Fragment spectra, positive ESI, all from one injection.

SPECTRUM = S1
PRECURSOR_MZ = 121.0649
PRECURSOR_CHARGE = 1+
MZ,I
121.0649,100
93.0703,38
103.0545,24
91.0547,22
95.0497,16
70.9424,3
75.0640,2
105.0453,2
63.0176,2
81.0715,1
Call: Composition C8H9O+; not identified further. Estimated probability 1.00. RT 2.5 min.
Annotated peaks: 91.0547 = C7H7+ loss of CH2O; 93.0703 = C7H9+ loss of CO; 95.0497 = C6H7O+ loss of C2H2; 103.0545 = C8H7+ loss of H2O; 121.0649 = precursor

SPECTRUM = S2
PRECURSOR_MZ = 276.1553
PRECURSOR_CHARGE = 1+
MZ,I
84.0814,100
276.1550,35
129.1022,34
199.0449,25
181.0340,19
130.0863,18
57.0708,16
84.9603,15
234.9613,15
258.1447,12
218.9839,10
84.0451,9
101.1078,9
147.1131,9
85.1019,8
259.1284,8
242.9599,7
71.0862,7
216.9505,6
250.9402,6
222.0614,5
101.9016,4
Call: Likely formula C11H21N3O5 ([M+H]+, ion C11H22N3O5+). Estimated probability 0.97. RT 1.6 min.
Chance of each structure for C11H21N3O5 [M+H]+: lysylglutamic acid, NCCCCC(N)C(=O)NC(CCC(=O)O)C(=O)O (45%); gamma-Glutamyllysine, NCCCCC(NC(=O)CCC(N)C(=O)O)C(=O)O (9%); H-Glu-Lys-OH, NCCCCC(NC(=O)C(N)CCC(=O)O)C(=O)O (5%); not listed (41%)
Annotated peaks: 57.0708 = C4H9+; 71.0862 = C5H11+; 84.0451 = C4H6NO+; 84.0814 = C5H10N+; 85.1019 = C6H13+; 101.1078 = C5H13N2+; 129.1022 = C6H13N2O+; 130.0863 = C6H12NO2+; 147.1131 = C6H15N2O2+; 258.1447 = C11H20N3O4+ loss of H2O; 276.1550 = precursor

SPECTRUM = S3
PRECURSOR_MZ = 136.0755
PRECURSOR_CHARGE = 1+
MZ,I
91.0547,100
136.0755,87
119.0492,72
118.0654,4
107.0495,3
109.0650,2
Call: Composition C8H10NO+; not identified further. Possibly formed in the source. Estimated probability 1.00. RT 2.7 min.
Annotated peaks: 91.0547 = C7H7+ loss of CH3NO; 118.0654 = C8H8N+ loss of H2O; 119.0492 = C8H7O+ loss of NH3; 136.0755 = precursor

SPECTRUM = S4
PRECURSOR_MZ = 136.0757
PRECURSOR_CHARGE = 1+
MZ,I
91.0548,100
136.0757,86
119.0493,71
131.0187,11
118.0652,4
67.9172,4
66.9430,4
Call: Composition C8H10NO+; not identified further. Possibly formed in the source. Estimated probability 1.00. RT 2.5 min.
Annotated peaks: 91.0548 = C7H7+ loss of CH3NO; 118.0652 = C8H8N+ loss of H2O; 119.0493 = C8H7O+ loss of NH3; 136.0757 = precursor

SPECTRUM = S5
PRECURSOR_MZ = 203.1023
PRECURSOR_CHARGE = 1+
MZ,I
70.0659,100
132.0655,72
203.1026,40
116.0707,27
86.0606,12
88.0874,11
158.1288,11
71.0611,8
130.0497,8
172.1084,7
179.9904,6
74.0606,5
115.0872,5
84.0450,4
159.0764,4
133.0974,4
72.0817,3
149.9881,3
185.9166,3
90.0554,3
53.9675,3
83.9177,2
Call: Likely formula C8H14N2O4 ([M+H]+, ion C8H15N2O4+). Estimated probability 0.97. RT 1.8 min.
Chance of each structure for C8H14N2O4 [M+H]+: H-Ala-Hyp-OH, CC(N)C(=O)N1CC(O)CC1C(=O)O (46%); not listed (54%)
Annotated peaks: 70.0659 = C4H8N+; 71.0611 = C3H7N2+; 74.0606 = C3H8NO+; 84.0450 = C4H6NO+; 86.0606 = C4H8NO+; 115.0872 = C5H11N2O+ loss of C3H4O3; 116.0707 = C5H10NO2+ loss of C3H5NO2; 130.0497 = C5H8NO3+ loss of C3H7NO; 132.0655 = C5H10NO3+ loss of C3H5NO; 133.0974 = C5H13N2O2+ loss of C3H2O2; 159.0764 = C6H11N2O3+ loss of C2H4O; 203.1026 = precursor

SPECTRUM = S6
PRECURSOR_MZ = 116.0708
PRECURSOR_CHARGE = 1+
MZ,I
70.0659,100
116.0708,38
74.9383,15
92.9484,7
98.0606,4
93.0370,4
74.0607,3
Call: Proline, O=C(O)C1CCCN1; C5H9NO2, [M+H]+. No standard was run. Estimated probability 0.96. RT 2.8 min.
Chance of each structure for C5H9NO2 [M+H]+: Proline, O=C(O)C1CCCN1 (96%); not listed (4%)
Annotated peaks: 70.0659 = C4H8N+ pyrrolinium (proline/pyrrolidine immonium); 116.0708 = precursor

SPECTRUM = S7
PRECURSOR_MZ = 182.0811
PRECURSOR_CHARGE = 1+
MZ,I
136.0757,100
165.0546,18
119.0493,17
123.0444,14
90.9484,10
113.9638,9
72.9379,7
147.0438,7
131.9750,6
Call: [M+H]+ of Tyrosine (C9H11NO3); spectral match. NC(Cc1ccc(O)cc1)C(=O)O. RT 3.1 min.
Annotated peaks: 119.0493 = C8H7O+ loss of CH5NO2; 123.0444 = C7H7O2+ loss of C2H5NO; 136.0757 = C8H10NO+ loss of CH2O2; 147.0438 = C9H7O2+ loss of H2O + NH3; 165.0546 = C9H9O3+ loss of NH3

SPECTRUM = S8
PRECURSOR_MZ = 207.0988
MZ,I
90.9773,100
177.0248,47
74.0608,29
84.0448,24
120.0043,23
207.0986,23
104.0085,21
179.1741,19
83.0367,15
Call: Not annotated. RT 1.7 min.

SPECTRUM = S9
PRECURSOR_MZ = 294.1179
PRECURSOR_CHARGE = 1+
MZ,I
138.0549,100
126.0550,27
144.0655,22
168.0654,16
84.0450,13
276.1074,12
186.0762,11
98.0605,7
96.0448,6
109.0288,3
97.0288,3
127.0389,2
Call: [M+H]+ of N-Acetylmuramic Acid (C11H19NO8); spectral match. OC1OC(CO)C(O)C(OC(C)C(=O)O)C1NC(C)=O. RT 2.9 min.
Annotated peaks: 84.0450 = C4H6NO+; 96.0448 = C5H6NO+; 97.0288 = C5H5O2+; 98.0605 = C5H8NO+; 109.0288 = C6H5O2+; 126.0550 = C6H8NO2+; 127.0389 = C6H7O3+; 138.0549 = C7H8NO2+; 144.0655 = C6H10NO3+; 168.0654 = C8H10NO3+; 186.0762 = C8H12NO4+

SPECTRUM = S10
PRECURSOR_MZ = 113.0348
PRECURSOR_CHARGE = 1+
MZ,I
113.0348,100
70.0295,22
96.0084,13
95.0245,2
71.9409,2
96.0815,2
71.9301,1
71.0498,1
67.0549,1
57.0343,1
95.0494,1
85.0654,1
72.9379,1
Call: Putatively Uracil (C4H4N2O2, [M+H]+): O=c1cc[nH]c(=O)[nH]1. RT 2.6 min.
Annotated peaks: 70.0295 = C3H4NO+ loss of HNCO; 95.0245 = C4H3N2O+ loss of H2O; 96.0084 = C4H2NO2+ loss of NH3; 113.0348 = precursor

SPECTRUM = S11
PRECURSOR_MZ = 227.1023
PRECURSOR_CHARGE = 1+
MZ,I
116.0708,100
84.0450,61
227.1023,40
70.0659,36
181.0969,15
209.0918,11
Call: [M+H]+, C10H14N2O4, O=C1CCC(C(=O)N2CCCC2C(=O)O)N1, PyroGlu-Pro [level 2]. RT 2.2 min.
Annotated peaks: 70.0659 = C4H8N+ pyrrolinium (proline/pyrrolidine immonium); 84.0450 = C4H6NO+; 116.0708 = C5H10NO2+; 181.0969 = C9H13N2O2+ loss of CH2O2; 209.0918 = C10H13N2O3+ loss of H2O; 227.1023 = precursor

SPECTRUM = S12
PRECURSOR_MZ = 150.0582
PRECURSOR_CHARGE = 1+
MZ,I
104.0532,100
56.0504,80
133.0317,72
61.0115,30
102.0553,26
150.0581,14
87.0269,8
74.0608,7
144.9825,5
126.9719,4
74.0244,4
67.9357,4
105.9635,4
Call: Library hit: Methionine; C5H11NO2S; [M+H]+; C(CC(N)C(=O)O)SC. RT 2.4 min.
Annotated peaks: 56.0504 = C3H6N+ loss of C2H6O2S; 61.0115 = C2H5S+ loss of C3H7NO2; 74.0244 = C2H4NO2+ loss of C3H8S; 74.0608 = C3H8NO+ loss of C2H4OS; 87.0269 = C4H7S+ loss of CH5NO2; 102.0553 = C4H8NO2+ loss of CH4S; 104.0532 = C4H10NS+ loss of CH2O2; 133.0317 = C5H9O2S+ loss of NH3; 150.0581 = precursor

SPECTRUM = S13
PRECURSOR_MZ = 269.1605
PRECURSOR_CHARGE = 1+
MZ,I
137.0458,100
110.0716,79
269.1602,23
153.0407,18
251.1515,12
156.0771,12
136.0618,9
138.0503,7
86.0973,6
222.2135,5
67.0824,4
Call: Likely formula C12H20N4O3 ([M+H]+, ion C12H21N4O3+). Likely class: Carboxylic acids and derivatives. Estimated probability 0.97. RT 2.4 min.
Chance of each structure for C12H20N4O3 [M+H]+: Histidinyl-Isoleucine, CCC(C)C(NC(=O)C(N)Cc1c[nH]cn1)C(=O)O (12%); Histidinyl-Leucine, CC(C)CC(NC(=O)C(N)Cc1c[nH]cn1)C(=O)O (10%); not listed (78%)
Annotated peaks: 86.0973 = C5H12N+; 110.0716 = C5H8N3+; 137.0458 = C5H5N4O+; 153.0407 = C5H5N4O2+; 156.0771 = C6H10N3O2+; 251.1515 = C12H19N4O2+ loss of H2O; 269.1602 = precursor

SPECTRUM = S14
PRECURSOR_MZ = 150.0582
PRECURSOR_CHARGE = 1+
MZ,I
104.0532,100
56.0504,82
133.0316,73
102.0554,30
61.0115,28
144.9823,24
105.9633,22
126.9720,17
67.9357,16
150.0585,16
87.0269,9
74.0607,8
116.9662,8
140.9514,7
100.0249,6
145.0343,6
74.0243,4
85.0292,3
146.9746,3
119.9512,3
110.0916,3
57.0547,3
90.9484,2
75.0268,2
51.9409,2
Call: Methionine, CSCCC(N)C(=O)O; C5H11NO2S, [M+H]+. No standard was run. Estimated probability 0.95. RT 2.6 min.
Chance of each structure for C5H11NO2S [M+H]+: Methionine, CSCCC(N)C(=O)O (95%); not listed (5%)
Annotated peaks: 56.0504 = C3H6N+ loss of C2H6O2S; 61.0115 = C2H5S+ loss of C3H7NO2; 74.0607 = C3H8NO+ loss of C2H4OS; 87.0269 = C4H7S+ loss of CH5NO2; 102.0554 = C4H8NO2+ loss of CH4S; 104.0532 = C4H10NS+ loss of CH2O2; 133.0316 = C5H9O2S+ loss of NH3; 150.0585 = precursor

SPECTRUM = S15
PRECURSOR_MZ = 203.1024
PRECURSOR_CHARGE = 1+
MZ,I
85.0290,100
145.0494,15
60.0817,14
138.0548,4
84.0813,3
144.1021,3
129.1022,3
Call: Composition C8H15N2O4+; not identified further. Estimated probability 0.95. RT 2.1 min.
Annotated peaks: 60.0817 = C3H10N+; 85.0290 = C4H5O2+; 145.0494 = C6H9O4+ loss of C2H6N2

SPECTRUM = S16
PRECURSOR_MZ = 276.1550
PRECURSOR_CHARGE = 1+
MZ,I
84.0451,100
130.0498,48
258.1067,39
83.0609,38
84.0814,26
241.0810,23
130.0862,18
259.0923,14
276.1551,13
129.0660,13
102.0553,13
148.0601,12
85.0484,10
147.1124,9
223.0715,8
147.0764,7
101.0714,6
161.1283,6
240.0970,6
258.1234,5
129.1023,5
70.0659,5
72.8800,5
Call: Likely formula C11H21N3O5 ([M+H]+, ion C11H22N3O5+). Estimated probability 0.96. RT 1.8 min.
Annotated peaks: 70.0659 = C4H8N+; 83.0609 = C4H7N2+; 84.0451 = C4H6NO+; 84.0814 = C5H10N+; 101.0714 = C4H9N2O+; 102.0553 = C4H8NO2+; 129.0660 = C5H9N2O2+; 129.1023 = C6H13N2O+; 130.0498 = C5H8NO3+; 130.0862 = C6H12NO2+; 147.0764 = C5H11N2O3+; 147.1124 = C6H15N2O2+; 148.0601 = C5H10NO4+; 161.1283 = C7H17N2O2+; 276.1551 = precursor

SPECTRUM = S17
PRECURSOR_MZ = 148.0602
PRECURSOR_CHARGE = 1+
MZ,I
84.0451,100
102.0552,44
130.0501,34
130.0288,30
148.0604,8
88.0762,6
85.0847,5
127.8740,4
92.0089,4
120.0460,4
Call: glutamic acid, NC(CCC(=O)O)C(=O)O; C5H9NO4, [M+H]+. No standard was run. Likely class: Carboxylic acids and derivatives. Estimated probability 0.91. RT 2.9 min.
Chance of each structure for C5H9NO4 [M+H]+: glutamic acid, NC(CCC(=O)O)C(=O)O (91%); not listed (9%)
Annotated peaks: 84.0451 = C4H6NO+ loss of CH2O2 + H2O; 102.0552 = C4H8NO2+ loss of CH2O2; 130.0501 = C5H8NO3+ loss of H2O; 148.0604 = precursor

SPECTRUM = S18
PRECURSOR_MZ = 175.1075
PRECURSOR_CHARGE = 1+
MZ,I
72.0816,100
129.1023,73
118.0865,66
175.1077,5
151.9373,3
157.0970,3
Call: Neutral formula C7H14N2O3 ([M+H]+); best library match Gly-Val, SMILES CC(C)C(N=C(O)CN)C(=O)O. Alternative with the same formula: CC(CC(N)=O)NC(C)C(=O)O. RT 2.9 min.
Annotated peaks: 72.0816 = C4H10N+; 118.0865 = C5H12NO2+ loss of C2H3NO; 129.1023 = C6H13N2O+ loss of CH2O2; 157.0970 = C7H13N2O2+ loss of H2O; 175.1077 = precursor

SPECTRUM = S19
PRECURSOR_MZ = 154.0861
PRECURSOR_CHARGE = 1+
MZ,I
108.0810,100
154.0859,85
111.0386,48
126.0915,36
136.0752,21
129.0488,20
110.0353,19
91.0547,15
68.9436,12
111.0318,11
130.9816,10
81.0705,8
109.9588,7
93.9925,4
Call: Composition C8H12NO2+; not identified further. Estimated probability 1.00. RT 2.6 min.
Annotated peaks: 81.0705 = C6H9+ loss of C2H3NO2; 91.0547 = C7H7+ loss of CH5NO2; 108.0810 = C7H10N+ loss of CH2O2; 111.0318 = C5H5NO2+•; 126.0915 = C7H12NO+ loss of CO; 136.0752 = C8H10NO+ loss of H2O; 154.0859 = precursor

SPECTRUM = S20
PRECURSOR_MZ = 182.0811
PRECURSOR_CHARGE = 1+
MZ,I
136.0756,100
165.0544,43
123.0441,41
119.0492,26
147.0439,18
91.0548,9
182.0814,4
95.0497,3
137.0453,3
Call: Tyrosine, NC(Cc1ccc(O)cc1)C(=O)O; C9H11NO3, [M+H]+. No standard was run. Likely class: Carboxylic acids and derivatives. Estimated probability 0.92. RT 2.5 min.
Chance of each structure for C9H11NO3 [M+H]+: Tyrosine, NC(Cc1ccc(O)cc1)C(=O)O (92%); not listed (8%)
Annotated peaks: 91.0548 = C7H7+ benzyl/tropylium; 119.0492 = C8H7O+ loss of CH5NO2; 123.0441 = C7H7O2+ loss of C2H5NO; 136.0756 = C8H10NO+ tyrosine immonium; 147.0439 = C9H7O2+ loss of H2O + NH3; 165.0544 = C9H9O3+ loss of NH3; 182.0814 = precursor

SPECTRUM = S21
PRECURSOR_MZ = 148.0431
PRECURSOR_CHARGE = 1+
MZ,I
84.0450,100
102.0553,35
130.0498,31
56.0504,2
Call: Composition C5H10NO2S+; not identified further. Estimated probability 1.00. RT 1.8 min.
Annotated peaks: 84.0450 = C4H6NO+ loss of CH4OS; 102.0553 = C4H8NO2+ loss of CH2S

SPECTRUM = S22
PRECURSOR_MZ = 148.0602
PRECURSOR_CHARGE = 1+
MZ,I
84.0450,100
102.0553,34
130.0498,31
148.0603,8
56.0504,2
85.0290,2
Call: [M+H]+ of glutamic acid (C5H9NO4); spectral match. NC(CCC(=O)O)C(=O)O. RT 1.8 min.
Annotated peaks: 56.0504 = C3H6N+ loss of C2H4O4; 84.0450 = C4H6NO+ loss of CH2O2 + H2O; 85.0290 = C4H5O2+ loss of CH5NO2; 102.0553 = C4H8NO2+ loss of CH2O2; 130.0498 = C5H8NO3+ loss of H2O; 148.0603 = precursor

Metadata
MS platform: Q Exactive
Method: iterative inclusion list acquisition
Material: sewage sludge
Title: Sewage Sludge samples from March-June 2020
